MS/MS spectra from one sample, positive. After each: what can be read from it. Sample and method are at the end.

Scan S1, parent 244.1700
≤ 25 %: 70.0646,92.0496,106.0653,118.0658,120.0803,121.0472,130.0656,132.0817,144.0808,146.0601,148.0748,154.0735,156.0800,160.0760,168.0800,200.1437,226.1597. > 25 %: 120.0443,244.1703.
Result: The ion is C16H22NO+. Estimated probability 1.00. Elutes at 624 s.
Fragment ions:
- 92.0496 C6H6N+
- 106.0653 C7H8N+
- 118.0658 C8H8N+
- 120.0443 C7H6NO+
- 120.0803 C8H10N+
- 130.0656 C9H8N+
- 144.0808 C10H10N+
- 146.0601 C9H8NO+ (C7H14 lost)
- 156.0800 C11H10N+ (C5H12O lost)
- 160.0760 C10H10NO+ (C6H12 lost)
- 226.1597 C16H20N+ (H2O lost)
- 244.1703 C16H22NO+ precursor

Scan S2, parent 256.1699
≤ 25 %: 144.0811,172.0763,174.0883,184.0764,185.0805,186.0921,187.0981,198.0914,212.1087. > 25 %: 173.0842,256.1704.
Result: The ion is C17H22NO+. Class: Quinolines and derivatives. Estimated probability 1.00. Elutes at 626 s.
Fragment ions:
- 144.0811 C10H10N+
- 172.0763 C11H10NO+ (C6H12 lost)
- 173.0842 C11H11NO+•
- 184.0764 C12H10NO+ (C5H12 lost)
- 186.0921 C12H12NO+ (C5H10 lost)
- 198.0914 C13H12NO+ (C4H10 lost)
- 256.1704 C17H22NO+ precursor

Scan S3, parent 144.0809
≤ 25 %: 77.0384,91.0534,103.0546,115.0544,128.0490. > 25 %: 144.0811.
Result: The ion is C10H10N+. Estimated probability 1.00. Elutes at 626 s.
Fragment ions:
- 77.0384 C6H5+ (C4H5N lost)
- 91.0534 C7H7+ (C3H3N lost)
- 103.0546 C8H7+ (C2H3N lost)
- 115.0544 C9H7+ (CH3N lost)
- 128.0490 C9H6N+ (CH4 lost)
- 144.0811 C10H10N+ precursor

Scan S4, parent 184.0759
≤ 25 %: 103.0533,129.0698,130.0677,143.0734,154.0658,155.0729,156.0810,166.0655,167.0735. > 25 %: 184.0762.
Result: The ion is C12H10NO+. Estimated probability 1.00. Elutes at 626 s.
Fragment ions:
- 103.0533 C8H7+ (C4H3NO lost)
- 129.0698 C10H9+ (C2HNO lost)
- 143.0734 C10H9N+•
- 154.0658 C11H8N+ (CH2O lost)
- 155.0729 C11H9N+•
- 156.0810 C11H10N+ (CO lost)
- 166.0655 C12H8N+ (H2O lost)
- 167.0735 C12H9N+•
- 184.0762 C12H10NO+ precursor

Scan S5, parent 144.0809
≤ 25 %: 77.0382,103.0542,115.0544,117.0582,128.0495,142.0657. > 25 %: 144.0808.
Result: The ion is C10H10N+. Estimated probability 1.00. Elutes at 627 s.
Fragment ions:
- 77.0382 C6H5+ (C4H5N lost)
- 103.0542 C8H7+ (C2H3N lost)
- 115.0544 C9H7+ (CH3N lost)
- 117.0582 C8H7N+•
- 128.0495 C9H6N+ (CH4 lost)
- 144.0808 C10H10N+ precursor

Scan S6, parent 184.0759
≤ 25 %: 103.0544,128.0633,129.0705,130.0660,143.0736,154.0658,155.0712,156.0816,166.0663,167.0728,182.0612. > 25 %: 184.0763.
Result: The ion is C12H10NO+. Estimated probability 1.00. Elutes at 628 s.
Fragment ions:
- 103.0544 C8H7+ (C4H3NO lost)
- 129.0705 C10H9+ (C2HNO lost)
- 130.0660 C9H8N+ (C3H2O lost)
- 143.0736 C10H9N+•
- 154.0658 C11H8N+ (CH2O lost)
- 156.0816 C11H10N+ (CO lost)
- 167.0728 C12H9N+•
- 184.0763 C12H10NO+ precursor

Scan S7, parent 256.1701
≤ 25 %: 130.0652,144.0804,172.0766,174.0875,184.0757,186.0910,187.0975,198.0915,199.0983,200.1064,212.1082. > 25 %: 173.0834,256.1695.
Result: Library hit: 2-(2-Heptenyl)-3-methyl-4-quinolinol; C17H21NO; [M+H]+; CCCCC=CCc1[nH]c2ccccc2c(=O)c1C. Compound class: Quinolines and derivatives. Elutes at 641 s.
Fragment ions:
- 130.0652 C9H8N+
- 144.0804 C10H10N+
- 172.0766 C11H10NO+ from *Cc1[nH]c2ccccc2c(=O)c1C
- 173.0834 C11H11NO+•
- 184.0757 C12H10NO+ (C5H12 lost)
- 186.0910 C12H12NO+ (C5H10 lost)
- 198.0915 C13H12NO+ from *C=CCc1[nH]c2ccccc2c(=O)c1C
- 200.1064 C13H14NO+ from *C=CCc1[nH]c2ccccc2c(=O)c1C
- 256.1695 C17H22NO+ precursor

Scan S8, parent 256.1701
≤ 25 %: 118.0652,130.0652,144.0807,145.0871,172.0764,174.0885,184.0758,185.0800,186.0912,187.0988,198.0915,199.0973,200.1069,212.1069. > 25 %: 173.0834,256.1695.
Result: C17H21NO, seen as [M+H]+. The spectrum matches 2-(2-Heptenyl)-3-methyl-4-quinolinol, CCCCC=CCc1[nH]c2ccccc2c(=O)c1C (MSI level 2). Elutes at 642 s.
Fragment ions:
- 118.0652 C8H8N+
- 130.0652 C9H8N+
- 144.0807 C10H10N+
- 172.0764 C11H10NO+ from *Cc1[nH]c2ccccc2c(=O)c1C
- 173.0834 C11H11NO+•
- 184.0758 C12H10NO+ (C5H12 lost)
- 186.0912 C12H12NO+ (C5H10 lost)
- 198.0915 C13H12NO+ from *C=CCc1[nH]c2ccccc2c(=O)c1C
- 200.1069 C13H14NO+ from *C=CCc1[nH]c2ccccc2c(=O)c1C
- 212.1069 C14H14NO+ (C3H8 lost)
- 256.1695 C17H22NO+ precursor

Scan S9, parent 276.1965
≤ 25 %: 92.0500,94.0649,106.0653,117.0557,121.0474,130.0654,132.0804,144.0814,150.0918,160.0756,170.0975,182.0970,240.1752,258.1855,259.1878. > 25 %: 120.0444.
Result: C17H26NO2+; most likely C17H25NO2 as [M+H]+. No structure assigned. Estimated probability 0.97. Elutes at 643 s.
Fragment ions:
- 92.0500 C6H6N+
- 106.0653 C7H8N+
- 120.0444 C7H6NO+
- 130.0654 C9H8N+
- 132.0804 C9H10N+
- 144.0814 C10H10N+
- 150.0918 C9H12NO+
- 160.0756 C10H10NO+
- 240.1752 C17H22N+ (2 H2O lost)
- 258.1855 C17H24NO+ (H2O lost)

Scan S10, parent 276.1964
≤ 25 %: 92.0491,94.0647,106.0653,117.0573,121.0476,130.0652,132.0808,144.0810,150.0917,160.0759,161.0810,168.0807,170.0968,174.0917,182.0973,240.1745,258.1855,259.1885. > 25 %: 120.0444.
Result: C17H26NO2+; most likely C17H25NO2 as [M+H]+. No structure assigned. Estimated probability 0.97. Elutes at 645 s.
Fragment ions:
- 92.0491 C6H6N+
- 106.0653 C7H8N+
- 120.0444 C7H6NO+
- 130.0652 C9H8N+
- 132.0808 C9H10N+
- 144.0810 C10H10N+
- 150.0917 C9H12NO+
- 160.0759 C10H10NO+
- 240.1745 C17H22N+ (2 H2O lost)
- 258.1855 C17H24NO+ (H2O lost)

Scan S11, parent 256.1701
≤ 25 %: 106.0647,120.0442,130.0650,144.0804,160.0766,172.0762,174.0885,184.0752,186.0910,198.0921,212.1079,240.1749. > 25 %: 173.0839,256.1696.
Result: Tentative: 2-(2-Heptenyl)-3-methyl-4-quinolinol (C17H21NO, [M+H]+), CCCCC=CCc1[nH]c2ccccc2c(=O)c1C, or a close isomer. Compound class: Organoheterocyclic compounds > Quinolines and derivatives. Elutes at 656 s.
Fragment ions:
- 130.0650 C9H8N+
- 144.0804 C10H10N+
- 172.0762 C11H10NO+ (C6H12 lost)
- 173.0839 C11H11NO+•
- 184.0752 C12H10NO+ (C5H12 lost)
- 186.0910 C12H12NO+ (C5H10 lost)
- 198.0921 C13H12NO+ (C4H10 lost)
- 212.1079 C14H14NO+ (C3H8 lost)
- 256.1696 C17H22NO+ precursor

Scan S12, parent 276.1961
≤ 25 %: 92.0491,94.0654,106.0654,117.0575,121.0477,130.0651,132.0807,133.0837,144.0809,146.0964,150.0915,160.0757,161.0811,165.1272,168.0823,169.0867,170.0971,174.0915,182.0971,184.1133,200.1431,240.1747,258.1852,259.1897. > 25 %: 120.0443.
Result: C17H26NO2+; most likely C17H25NO2 as [M+H]+. No structure assigned. Estimated probability 0.97. Elutes at 657 s.
Fragment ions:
- 92.0491 C6H6N+
- 94.0654 C6H8N+
- 106.0654 C7H8N+
- 120.0443 C7H6NO+
- 130.0651 C9H8N+
- 132.0807 C9H10N+
- 144.0809 C10H10N+
- 150.0915 C9H12NO+
- 160.0757 C10H10NO+
- 240.1747 C17H22N+ (2 H2O lost)
- 258.1852 C17H24NO+ (H2O lost)

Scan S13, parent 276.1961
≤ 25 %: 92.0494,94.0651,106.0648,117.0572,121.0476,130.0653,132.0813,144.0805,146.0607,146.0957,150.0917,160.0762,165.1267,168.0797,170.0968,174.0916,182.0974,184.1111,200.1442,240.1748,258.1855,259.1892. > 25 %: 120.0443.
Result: C17H26NO2+; most likely C17H25NO2 as [M+H]+. No structure assigned. Estimated probability 0.97. Elutes at 659 s.
Fragment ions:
- 92.0494 C6H6N+
- 94.0651 C6H8N+
- 106.0648 C7H8N+
- 120.0443 C7H6NO+
- 130.0653 C9H8N+
- 132.0813 C9H10N+
- 144.0805 C10H10N+
- 150.0917 C9H12NO+
- 160.0762 C10H10NO+
- 240.1748 C17H22N+ (2 H2O lost)
- 258.1855 C17H24NO+ (H2O lost)

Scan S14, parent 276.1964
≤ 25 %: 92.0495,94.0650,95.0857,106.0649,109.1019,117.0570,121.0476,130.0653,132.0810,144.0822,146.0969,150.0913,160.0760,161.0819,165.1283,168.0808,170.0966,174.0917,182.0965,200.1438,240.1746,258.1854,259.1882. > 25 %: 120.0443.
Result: C17H26NO2+; most likely C17H25NO2 as [M+H]+. No structure assigned. Estimated probability 0.97. Elutes at 660 s.
Fragment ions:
- 92.0495 C6H6N+
- 94.0650 C6H8N+
- 106.0649 C7H8N+
- 120.0443 C7H6NO+
- 130.0653 C9H8N+
- 132.0810 C9H10N+
- 150.0913 C9H12NO+
- 160.0760 C10H10NO+
- 240.1746 C17H22N+ (2 H2O lost)
- 258.1854 C17H24NO+ (H2O lost)

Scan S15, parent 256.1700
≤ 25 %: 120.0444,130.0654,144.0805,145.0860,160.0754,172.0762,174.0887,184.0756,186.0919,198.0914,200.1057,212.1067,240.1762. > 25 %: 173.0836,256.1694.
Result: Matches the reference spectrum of 2-(2-Heptenyl)-3-methyl-4-quinolinol. Formula C17H21NO, ion [M+H]+, structure CCCCC=CCc1[nH]c2ccccc2c(=O)c1C. A positional isomer or stereoisomer could give the same spectrum. Elutes at 661 s.
Fragment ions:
- 130.0654 C9H8N+
- 144.0805 C10H10N+
- 172.0762 C11H10NO+ from *Cc1[nH]c2ccccc2c(=O)c1C
- 173.0836 C11H11NO+•
- 184.0756 C12H10NO+ (C5H12 lost)
- 186.0919 C12H12NO+ (C5H10 lost)
- 198.0914 C13H12NO+ from *C=CCc1[nH]c2ccccc2c(=O)c1C
- 200.1057 C13H14NO+ from *C=CCc1[nH]c2ccccc2c(=O)c1C
- 212.1067 C14H14NO+ (C3H8 lost)
- 256.1694 C17H22NO+ precursor

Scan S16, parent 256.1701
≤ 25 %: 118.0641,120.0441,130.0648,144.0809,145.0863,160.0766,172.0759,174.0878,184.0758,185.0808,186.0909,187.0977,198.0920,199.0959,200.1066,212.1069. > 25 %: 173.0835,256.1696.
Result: The ion is C17H22NO+. Estimated probability 1.00. Elutes at 663 s.
Fragment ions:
- 120.0441 C7H6NO+
- 130.0648 C9H8N+
- 144.0809 C10H10N+
- 172.0759 C11H10NO+ (C6H12 lost)
- 173.0835 C11H11NO+•
- 184.0758 C12H10NO+ (C5H12 lost)
- 186.0909 C12H12NO+ (C5H10 lost)
- 198.0920 C13H12NO+ (C4H10 lost)
- 200.1066 C13H14NO+ (C4H8 lost)
- 212.1069 C14H14NO+ (C3H8 lost)
- 256.1696 C17H22NO+ precursor

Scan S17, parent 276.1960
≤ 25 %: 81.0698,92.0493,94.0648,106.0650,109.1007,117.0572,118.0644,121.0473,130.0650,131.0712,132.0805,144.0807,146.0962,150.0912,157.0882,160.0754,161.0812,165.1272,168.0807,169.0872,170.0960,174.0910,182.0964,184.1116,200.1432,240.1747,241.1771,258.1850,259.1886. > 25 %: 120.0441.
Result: C17H26NO2+; most likely C17H25NO2 as [M+H]+. No structure assigned. Estimated probability 0.97. Elutes at 667 s.
Fragment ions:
- 92.0493 C6H6N+
- 94.0648 C6H8N+
- 106.0650 C7H8N+
- 120.0441 C7H6NO+
- 130.0650 C9H8N+
- 132.0805 C9H10N+
- 144.0807 C10H10N+
- 150.0912 C9H12NO+
- 160.0754 C10H10NO+
- 240.1747 C17H22N+ (2 H2O lost)
- 258.1850 C17H24NO+ (H2O lost)

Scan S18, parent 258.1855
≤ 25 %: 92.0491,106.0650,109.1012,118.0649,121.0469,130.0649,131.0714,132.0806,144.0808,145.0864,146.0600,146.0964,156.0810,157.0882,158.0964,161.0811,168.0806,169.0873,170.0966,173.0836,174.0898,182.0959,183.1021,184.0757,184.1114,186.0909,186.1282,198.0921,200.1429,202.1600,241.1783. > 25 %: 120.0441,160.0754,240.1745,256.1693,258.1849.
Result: The ion is C17H24NO+. Estimated probability 0.91. Elutes at 667 s.
Fragment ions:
- 92.0491 C6H6N+
- 106.0650 C7H8N+
- 118.0649 C8H8N+
- 120.0441 C7H6NO+
- 130.0649 C9H8N+
- 132.0806 C9H10N+
- 144.0808 C10H10N+
- 146.0600 C9H8NO+
- 146.0964 C10H12N+
- 156.0810 C11H10N+
- 160.0754 C10H10NO+ (C7H14 lost)
- 170.0966 C12H12N+ (C5H12O lost)
- 173.0836 C11H11NO+•
- 184.1114 C13H14N+ (C4H10O lost)
- 186.1282 C13H16N+ (C4H8O lost)
- 200.1429 C14H18N+ (C3H6O lost)
- 240.1745 C17H22N+ (H2O lost)
- 258.1849 C17H24NO+ precursor

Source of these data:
Organism: Burkholderia
Instrument: impact
Time: 48 h
Medium: LB
Extract: ethyl acetate
Strain: Burkholderia ambifaria H14274
Project: Burkholderia trimethoprim LB
Tags: Burkholderia, Trimethoprim
